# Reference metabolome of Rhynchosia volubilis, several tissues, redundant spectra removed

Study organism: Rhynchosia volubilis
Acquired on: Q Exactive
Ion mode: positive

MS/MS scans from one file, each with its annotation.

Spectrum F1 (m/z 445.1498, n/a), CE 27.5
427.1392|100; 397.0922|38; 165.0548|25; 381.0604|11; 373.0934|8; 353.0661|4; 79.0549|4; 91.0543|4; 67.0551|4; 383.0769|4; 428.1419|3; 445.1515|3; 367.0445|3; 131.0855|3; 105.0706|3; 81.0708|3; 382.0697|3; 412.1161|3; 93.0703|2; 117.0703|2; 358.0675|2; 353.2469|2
C23H25O9+; most likely C23H24O9 as [M+H]+. No structure assigned.
Peaks: 79.0549 C6H7+; 165.0548 C9H9O3+; 373.0934 C19H17O8+; 397.0922 C21H17O8+; 427.1392 C23H23O8+; 445.1515 C23H25O9+ (precursor)

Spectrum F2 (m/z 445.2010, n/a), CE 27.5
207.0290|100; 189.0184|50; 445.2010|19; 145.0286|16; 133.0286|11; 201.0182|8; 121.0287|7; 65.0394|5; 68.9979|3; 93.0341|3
Not annotated.

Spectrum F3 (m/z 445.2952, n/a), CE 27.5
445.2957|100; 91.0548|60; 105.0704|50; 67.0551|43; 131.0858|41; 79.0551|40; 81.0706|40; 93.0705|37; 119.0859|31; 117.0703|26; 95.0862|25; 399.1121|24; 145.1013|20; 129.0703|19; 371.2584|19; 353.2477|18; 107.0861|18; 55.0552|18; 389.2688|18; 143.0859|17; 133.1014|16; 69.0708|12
Composition C27H41O5+; not identified further.
Peaks: 55.0552 C4H7+; 67.0551 C5H7+; 69.0708 C5H9+; 79.0551 C6H7+; 81.0706 C6H9+; 91.0548 C7H7+; 93.0705 C7H9+; 95.0862 C7H11+; 105.0704 C8H9+; 107.0861 C8H11+; 117.0703 C9H9+; 119.0859 C9H11+; 129.0703 C10H9+; 131.0858 C10H11+; 133.1014 C10H13+; 143.0859 C11H11+; 145.1013 C11H13+; 353.2477 C24H33O2+; 371.2584 C24H35O3+; 389.2688 C24H37O4+; 445.2957 C27H41O5+ (precursor)

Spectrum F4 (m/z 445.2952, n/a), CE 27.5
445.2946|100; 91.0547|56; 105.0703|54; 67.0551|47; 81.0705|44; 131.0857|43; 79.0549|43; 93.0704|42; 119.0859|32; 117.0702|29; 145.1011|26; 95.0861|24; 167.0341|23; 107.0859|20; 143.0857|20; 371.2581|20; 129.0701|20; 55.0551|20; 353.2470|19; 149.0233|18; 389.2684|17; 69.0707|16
Composition C27H41O5+; not identified further.
Peaks: 55.0551 C4H7+; 67.0551 C5H7+; 69.0707 C5H9+; 79.0549 C6H7+; 81.0705 C6H9+; 91.0547 C7H7+; 93.0704 C7H9+; 95.0861 C7H11+; 105.0703 C8H9+; 107.0859 C8H11+; 117.0702 C9H9+; 119.0859 C9H11+; 129.0701 C10H9+; 131.0857 C10H11+; 143.0857 C11H11+; 145.1011 C11H13+; 149.0233 C8H5O3+; 167.0341 C8H7O4+; 371.2581 C24H35O3+; 389.2684 C24H37O4+; 445.2946 C27H41O5+ (precursor)

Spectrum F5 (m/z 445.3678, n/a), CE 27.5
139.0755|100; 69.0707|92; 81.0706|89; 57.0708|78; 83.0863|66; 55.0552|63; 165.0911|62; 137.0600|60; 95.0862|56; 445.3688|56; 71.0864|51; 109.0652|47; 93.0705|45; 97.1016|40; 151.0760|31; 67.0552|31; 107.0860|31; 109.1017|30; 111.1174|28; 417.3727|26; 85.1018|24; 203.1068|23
Composition C29H49O3+; not identified further.
Peaks: 55.0552 C4H7+; 57.0708 C4H9+; 67.0552 C5H7+; 69.0707 C5H9+; 71.0864 C5H11+; 81.0706 C6H9+; 83.0863 C6H11+; 85.1018 C6H13+; 93.0705 C7H9+; 95.0862 C7H11+; 97.1016 C7H13+; 107.0860 C8H11+; 109.0652 C7H9O+; 109.1017 C8H13+; 111.1174 C8H15+; 137.0600 C8H9O2+; 139.0755 C8H11O2+; 151.0760 C9H11O2+; 165.0911 C10H13O2+; 203.1068 C13H15O2+; 417.3727 C28H49O2+; 445.3688 C29H49O3+ (precursor)
Possible structures for C29H48O3 [M+H]+ (probability): 0.06 CC(=CC(=O)c1c(C)c(O)c(C)c(C)c1O)CCCC(C)CCCC(C)CCCC(C)C; 0.03 CC(=CCC1=C(C)C(=O)C2(C)OC2(C)C1=O)CCCC(C)CCCC(C)CCCC(C)C; 0.03 Cc1c(C)c2c(c(C=O)c1O)CCC(C)(CCCC(C)CCCC(C)CCCC(C)C)O2; 0.03 Cc1cc2c(c(C)c1O)C(=O)CC(C)(CCCC(C)CCCC(C)CCCCC(C)C)O2 (in silico); 0.85 other

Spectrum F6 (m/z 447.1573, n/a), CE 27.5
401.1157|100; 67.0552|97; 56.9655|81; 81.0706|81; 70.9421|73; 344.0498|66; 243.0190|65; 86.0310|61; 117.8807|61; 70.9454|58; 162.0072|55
No confident match or formula.

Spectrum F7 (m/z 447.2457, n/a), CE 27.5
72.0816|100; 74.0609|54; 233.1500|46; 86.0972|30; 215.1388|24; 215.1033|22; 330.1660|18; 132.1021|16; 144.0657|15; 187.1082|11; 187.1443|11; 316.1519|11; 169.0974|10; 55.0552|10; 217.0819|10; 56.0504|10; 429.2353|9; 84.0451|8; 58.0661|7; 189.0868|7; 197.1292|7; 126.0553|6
C19H35N4O8+; most likely C19H34N4O8 as [M+H]+. No structure assigned.
Peaks: 55.0552 C4H7+; 56.0504 C3H6N+; 58.0661 C3H8N+; 72.0816 C4H10N+; 74.0609 C3H8NO+; 84.0451 C4H6NO+; 86.0972 C5H12N+; 126.0553 C6H8NO2+; 132.1021 C6H14NO2+; 144.0657 C6H10NO3+; 169.0974 C8H13N2O2+; 187.1082 C8H15N2O3+; 187.1443 C9H19N2O2+; 189.0868 C7H13N2O4+; 197.1292 C10H17N2O2+; 215.1033 C9H15N2O4+; 215.1388 C10H19N2O3+; 217.0819 C8H13N2O5+; 233.1500 C10H21N2O4+; 316.1519 C15H24O7+•; 330.1660 C14H24N3O6+; 429.2353 C19H33N4O7+

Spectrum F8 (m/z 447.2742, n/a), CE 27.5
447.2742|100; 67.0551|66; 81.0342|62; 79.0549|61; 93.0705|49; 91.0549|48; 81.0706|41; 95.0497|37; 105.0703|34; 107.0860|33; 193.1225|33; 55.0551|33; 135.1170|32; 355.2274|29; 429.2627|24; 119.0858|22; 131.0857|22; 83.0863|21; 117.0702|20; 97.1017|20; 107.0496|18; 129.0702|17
Composition C26H39O6+; not identified further.
Peaks: 55.0551 C4H7+; 67.0551 C5H7+; 79.0549 C6H7+; 81.0342 C5H5O+; 81.0706 C6H9+; 83.0863 C6H11+; 91.0549 C7H7+; 93.0705 C7H9+; 95.0497 C6H7O+; 97.1017 C7H13+; 105.0703 C8H9+; 107.0496 C7H7O+; 107.0860 C8H11+; 117.0702 C9H9+; 119.0858 C9H11+; 129.0702 C10H9+; 131.0857 C10H11+; 135.1170 C10H15+; 193.1225 C12H17O2+; 355.2274 C23H31O3+; 447.2742 C26H39O6+ (precursor)

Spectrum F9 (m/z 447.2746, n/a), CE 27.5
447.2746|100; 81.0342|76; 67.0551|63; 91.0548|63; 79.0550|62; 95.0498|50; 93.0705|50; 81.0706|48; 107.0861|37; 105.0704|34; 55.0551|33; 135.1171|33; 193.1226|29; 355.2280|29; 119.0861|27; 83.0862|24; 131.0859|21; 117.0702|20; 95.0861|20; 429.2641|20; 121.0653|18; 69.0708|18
Composition C26H39O6+; not identified further.
Peaks: 55.0551 C4H7+; 67.0551 C5H7+; 69.0708 C5H9+; 79.0550 C6H7+; 81.0342 C5H5O+; 81.0706 C6H9+; 83.0862 C6H11+; 91.0548 C7H7+; 93.0705 C7H9+; 95.0498 C6H7O+; 95.0861 C7H11+; 105.0704 C8H9+; 107.0861 C8H11+; 117.0702 C9H9+; 119.0861 C9H11+; 121.0653 C8H9O+; 131.0859 C10H11+; 135.1171 C10H15+; 193.1226 C12H17O2+; 355.2280 C23H31O3+; 429.2641 C26H37O5+; 447.2746 C26H39O6+ (precursor)

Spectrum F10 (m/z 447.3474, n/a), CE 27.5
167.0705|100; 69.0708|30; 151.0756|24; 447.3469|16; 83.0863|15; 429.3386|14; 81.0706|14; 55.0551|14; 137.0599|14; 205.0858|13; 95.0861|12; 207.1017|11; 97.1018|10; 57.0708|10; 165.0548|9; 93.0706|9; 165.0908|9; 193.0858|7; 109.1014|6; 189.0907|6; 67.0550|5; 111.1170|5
Composition C28H47O4+; not identified further.
Peaks: 55.0551 C4H7+; 57.0708 C4H9+; 67.0550 C5H7+; 69.0708 C5H9+; 81.0706 C6H9+; 83.0863 C6H11+; 93.0706 C7H9+; 95.0861 C7H11+; 97.1018 C7H13+; 109.1014 C8H13+; 111.1170 C8H15+; 137.0599 C8H9O2+; 151.0756 C9H11O2+; 165.0548 C9H9O3+; 165.0908 C10H13O2+; 167.0705 C9H11O3+; 189.0907 C12H13O2+; 193.0858 C11H13O3+; 205.0858 C12H13O3+; 207.1017 C12H15O3+; 447.3469 C28H47O4+ (precursor)

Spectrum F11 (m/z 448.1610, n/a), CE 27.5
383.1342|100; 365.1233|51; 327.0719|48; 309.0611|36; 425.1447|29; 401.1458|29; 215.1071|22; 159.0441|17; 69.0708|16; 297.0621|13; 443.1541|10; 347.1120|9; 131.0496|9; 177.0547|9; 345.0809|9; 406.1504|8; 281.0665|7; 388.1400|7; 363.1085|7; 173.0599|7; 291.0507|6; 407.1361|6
Unassigned.

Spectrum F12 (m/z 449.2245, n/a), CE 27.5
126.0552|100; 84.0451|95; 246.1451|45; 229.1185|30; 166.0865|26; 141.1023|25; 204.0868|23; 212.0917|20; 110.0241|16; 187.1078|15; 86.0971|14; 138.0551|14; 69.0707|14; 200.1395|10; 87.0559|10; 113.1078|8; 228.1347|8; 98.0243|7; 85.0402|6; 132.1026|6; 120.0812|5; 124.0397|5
C18H33N4O9+; most likely C18H32N4O9 as [M+H]+. No structure assigned.
Peaks: 69.0707 C5H9+; 84.0451 C4H6NO+; 85.0402 C3H5N2O+; 86.0971 C5H12N+; 87.0559 C3H7N2O+; 98.0243 C4H4NO2+; 110.0241 C5H4NO2+; 113.1078 C6H13N2+; 120.0812 C8H10N+; 124.0397 C6H6NO2+; 126.0552 C6H8NO2+; 132.1026 C6H14NO2+; 138.0551 C7H8NO2+; 141.1023 C7H13N2O+; 166.0865 C9H12NO2+; 187.1078 C8H15N2O3+; 200.1395 C9H18N3O2+; 204.0868 C8H14NO5+; 212.0917 C10H14NO4+; 228.1347 C10H18N3O3+; 229.1185 C10H17N2O4+; 246.1451 C10H20N3O4+
Possible structures for C18H32N4O9 [M+H]+ (probability): 0.10 CC(=O)NC1C(NC(=O)CC(N)C(=O)NC(CC(C)C)C(=O)O)OC(CO)C(O)C1O (in silico); 0.03 CCC(C)C(NC(=O)C(N)CC(=O)NC1OC(CO)C(O)C(O)C1NC(C)=O)C(=O)O (in silico); 0.87 other

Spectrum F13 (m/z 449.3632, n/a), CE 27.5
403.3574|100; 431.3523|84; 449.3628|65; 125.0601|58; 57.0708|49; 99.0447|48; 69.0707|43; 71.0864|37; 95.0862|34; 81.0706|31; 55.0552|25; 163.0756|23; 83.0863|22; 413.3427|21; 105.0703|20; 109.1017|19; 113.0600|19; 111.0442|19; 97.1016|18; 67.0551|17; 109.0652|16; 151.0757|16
Composition C28H49O4+; not identified further.
Peaks: 55.0552 C4H7+; 57.0708 C4H9+; 67.0551 C5H7+; 69.0707 C5H9+; 71.0864 C5H11+; 81.0706 C6H9+; 83.0863 C6H11+; 95.0862 C7H11+; 97.1016 C7H13+; 99.0447 C5H7O2+; 105.0703 C8H9+; 109.0652 C7H9O+; 109.1017 C8H13+; 111.0442 C6H7O2+; 113.0600 C6H9O2+; 125.0601 C7H9O2+; 151.0757 C9H11O2+; 163.0756 C10H11O2+; 403.3574 C27H47O2+; 413.3427 C28H45O2+; 431.3523 C28H47O3+; 449.3628 C28H49O4+ (precursor)

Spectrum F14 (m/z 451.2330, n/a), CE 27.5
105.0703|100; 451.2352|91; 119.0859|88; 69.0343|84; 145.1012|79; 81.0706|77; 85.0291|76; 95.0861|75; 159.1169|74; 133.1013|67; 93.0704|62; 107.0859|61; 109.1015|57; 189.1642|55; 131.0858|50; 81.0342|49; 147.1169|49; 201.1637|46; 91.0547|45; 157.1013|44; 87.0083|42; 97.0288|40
Composition C24H35O8+; not identified further.
Peaks: 69.0343 C4H5O+; 81.0342 C5H5O+; 81.0706 C6H9+; 85.0291 C4H5O2+; 87.0083 C3H3O3+; 91.0547 C7H7+; 93.0704 C7H9+; 95.0861 C7H11+; 97.0288 C5H5O2+; 105.0703 C8H9+; 107.0859 C8H11+; 109.1015 C8H13+; 119.0859 C9H11+; 131.0858 C10H11+; 133.1013 C10H13+; 145.1012 C11H13+; 147.1169 C11H15+; 157.1013 C12H13+; 159.1169 C12H15+; 189.1642 C14H21+; 201.1637 C15H21+; 451.2352 C24H35O8+ (precursor)

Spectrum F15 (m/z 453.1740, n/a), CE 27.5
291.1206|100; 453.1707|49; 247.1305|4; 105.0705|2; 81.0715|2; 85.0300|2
No confident match or formula.

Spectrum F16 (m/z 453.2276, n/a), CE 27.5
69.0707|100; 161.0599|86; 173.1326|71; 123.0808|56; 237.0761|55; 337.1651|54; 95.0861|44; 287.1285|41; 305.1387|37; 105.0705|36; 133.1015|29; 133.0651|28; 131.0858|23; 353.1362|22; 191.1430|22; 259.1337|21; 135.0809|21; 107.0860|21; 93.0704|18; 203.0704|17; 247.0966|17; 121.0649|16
Composition C27H33O6+; not identified further.
Peaks: 69.0707 C5H9+; 93.0704 C7H9+; 95.0861 C7H11+; 105.0705 C8H9+; 107.0860 C8H11+; 121.0649 C8H9O+; 123.0808 C8H11O+; 131.0858 C10H11+; 133.0651 C9H9O+; 133.1015 C10H13+; 135.0809 C9H11O+; 161.0599 C10H9O2+; 173.1326 C13H17+; 191.1430 C13H19O+; 203.0704 C12H11O3+; 237.0761 C12H13O5+; 247.0966 C14H15O4+; 259.1337 C16H19O3+; 287.1285 C17H19O4+; 305.1387 C17H21O5+; 337.1651 C18H25O6+

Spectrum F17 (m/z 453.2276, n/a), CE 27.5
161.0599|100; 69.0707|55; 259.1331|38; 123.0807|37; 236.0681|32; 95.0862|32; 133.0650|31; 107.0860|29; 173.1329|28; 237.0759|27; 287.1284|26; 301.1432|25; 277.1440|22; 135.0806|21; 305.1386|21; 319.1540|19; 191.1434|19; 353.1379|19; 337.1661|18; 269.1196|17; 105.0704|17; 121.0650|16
Composition C27H33O6+; not identified further.
Peaks: 69.0707 C5H9+; 95.0862 C7H11+; 105.0704 C8H9+; 107.0860 C8H11+; 121.0650 C8H9O+; 123.0807 C8H11O+; 133.0650 C9H9O+; 135.0806 C9H11O+; 161.0599 C10H9O2+; 173.1329 C13H17+; 191.1434 C13H19O+; 236.0681 C12H12O5+•; 237.0759 C12H13O5+; 259.1331 C16H19O3+; 277.1440 C16H21O4+; 287.1284 C17H19O4+; 301.1432 C18H21O4+; 305.1386 C17H21O5+; 319.1540 C18H23O5+; 337.1661 C18H25O6+; 353.1379 C21H21O5+

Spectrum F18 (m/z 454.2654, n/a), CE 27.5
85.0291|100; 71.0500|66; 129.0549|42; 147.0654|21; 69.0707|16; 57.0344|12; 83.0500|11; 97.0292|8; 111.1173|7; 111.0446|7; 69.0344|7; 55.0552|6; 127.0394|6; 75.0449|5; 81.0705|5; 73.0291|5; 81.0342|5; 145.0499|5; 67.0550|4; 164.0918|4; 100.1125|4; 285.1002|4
C20H40NO10+; most likely C20H36O10 as [M+NH4]+. No structure assigned.
Peaks: 55.0552 C4H7+; 57.0344 C3H5O+; 69.0344 C4H5O+; 69.0707 C5H9+; 71.0500 C4H7O+; 73.0291 C3H5O2+; 75.0449 C3H7O2+; 81.0342 C5H5O+; 81.0705 C6H9+; 83.0500 C5H7O+; 85.0291 C4H5O2+; 97.0292 C5H5O2+; 111.0446 C6H7O2+; 111.1173 C8H15+; 127.0394 C6H7O3+; 129.0549 C6H9O3+; 145.0499 C6H9O4+; 147.0654 C6H11O4+
Possible structures for C20H36O10 [M+NH4]+ (probability): 0.10 C=CC(CCCCC)OC1OC(COC2OC(C)C(O)C(O)C2O)C(O)C(O)C1O; 0.90 other

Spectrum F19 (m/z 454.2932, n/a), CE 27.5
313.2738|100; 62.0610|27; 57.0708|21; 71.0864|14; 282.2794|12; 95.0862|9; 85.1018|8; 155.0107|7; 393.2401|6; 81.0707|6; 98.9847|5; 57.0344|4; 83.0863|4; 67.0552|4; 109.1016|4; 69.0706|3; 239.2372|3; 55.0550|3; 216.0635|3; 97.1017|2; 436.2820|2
Level 3: LPE 16:0 | C21H44NO7P | [M+H]+.
Peaks: 57.0344 C3H5O+; 57.0708 C4H9+; 62.0610 C2H8NO+; 67.0552 C5H7+; 71.0864 C5H11+; 81.0707 C6H9+; 83.0863 C6H11+; 85.1018 C6H13+; 95.0862 C7H11+; 98.9847 H4O4P+; 155.0107 C3H8O5P+; 282.2794 C18H36NO+; 313.2738 C19H37O3+; 393.2401 C19H38O6P+

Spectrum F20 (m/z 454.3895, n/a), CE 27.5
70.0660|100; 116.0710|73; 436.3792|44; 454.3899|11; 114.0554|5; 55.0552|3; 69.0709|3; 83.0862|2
Composition C27H52NO4+; not identified further. Class: Carboxylic acids and derivatives.
Peaks: 70.0660 C4H8N+; 114.0554 C5H8NO2+; 116.0710 C5H10NO2+; 436.3792 C27H50NO3+; 454.3899 C27H52NO4+ (precursor)

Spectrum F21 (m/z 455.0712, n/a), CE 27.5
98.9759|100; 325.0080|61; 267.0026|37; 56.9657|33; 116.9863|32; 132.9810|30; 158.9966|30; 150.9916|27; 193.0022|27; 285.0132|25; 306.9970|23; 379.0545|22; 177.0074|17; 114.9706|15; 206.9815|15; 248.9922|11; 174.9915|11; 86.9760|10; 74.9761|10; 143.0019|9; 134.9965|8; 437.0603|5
No confident match or formula.

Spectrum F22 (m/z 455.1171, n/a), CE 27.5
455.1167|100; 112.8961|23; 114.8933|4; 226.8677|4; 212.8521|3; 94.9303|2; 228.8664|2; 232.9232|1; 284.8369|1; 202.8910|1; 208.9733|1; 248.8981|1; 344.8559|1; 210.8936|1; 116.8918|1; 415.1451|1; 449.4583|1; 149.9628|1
Unknown.

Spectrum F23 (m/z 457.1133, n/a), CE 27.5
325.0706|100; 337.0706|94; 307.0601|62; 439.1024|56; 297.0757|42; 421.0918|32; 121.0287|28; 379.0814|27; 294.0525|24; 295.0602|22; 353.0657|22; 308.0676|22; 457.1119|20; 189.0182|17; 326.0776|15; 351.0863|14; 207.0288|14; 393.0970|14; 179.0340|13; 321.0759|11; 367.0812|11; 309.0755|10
The ion is best explained as C23H21O10+.
Peaks: 121.0287 C7H5O2+; 179.0340 C9H7O4+; 207.0288 C10H7O5+; 294.0525 C17H10O5+•; 295.0602 C17H11O5+; 297.0757 C17H13O5+; 307.0601 C18H11O5+; 308.0676 C18H12O5+•; 309.0755 C18H13O5+; 321.0759 C19H13O5+; 325.0706 C18H13O6+; 337.0706 C19H13O6+; 351.0863 C20H15O6+; 353.0657 C19H13O7+; 367.0812 C20H15O7+; 379.0814 C21H15O7+; 393.0970 C22H17O7+; 421.0918 C23H17O8+; 439.1024 C23H19O9+; 457.1119 C23H21O10+ (precursor)

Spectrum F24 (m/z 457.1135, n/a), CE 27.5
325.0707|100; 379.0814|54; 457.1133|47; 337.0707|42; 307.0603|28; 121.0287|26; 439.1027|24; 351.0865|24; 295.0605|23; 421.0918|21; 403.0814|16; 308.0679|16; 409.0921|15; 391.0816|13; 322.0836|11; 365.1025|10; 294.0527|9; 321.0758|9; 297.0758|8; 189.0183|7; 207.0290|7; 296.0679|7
Composition C23H21O10+; not identified further.
Peaks: 121.0287 C7H5O2+; 207.0290 C10H7O5+; 295.0605 C17H11O5+; 297.0758 C17H13O5+; 307.0603 C18H11O5+; 308.0679 C18H12O5+•; 321.0758 C19H13O5+; 322.0836 C19H14O5+•; 325.0707 C18H13O6+; 337.0707 C19H13O6+; 351.0865 C20H15O6+; 365.1025 C21H17O6+; 379.0814 C21H15O7+; 391.0816 C22H15O7+; 403.0814 C23H15O7+; 409.0921 C22H17O8+; 421.0918 C23H17O8+; 439.1027 C23H19O9+; 457.1133 C23H21O10+ (precursor)

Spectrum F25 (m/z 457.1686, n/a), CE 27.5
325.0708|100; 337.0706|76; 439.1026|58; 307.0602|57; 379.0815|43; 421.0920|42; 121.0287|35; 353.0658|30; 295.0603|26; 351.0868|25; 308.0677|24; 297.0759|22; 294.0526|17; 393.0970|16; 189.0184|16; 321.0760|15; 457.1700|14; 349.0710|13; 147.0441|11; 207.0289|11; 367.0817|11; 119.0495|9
No confident match or formula.
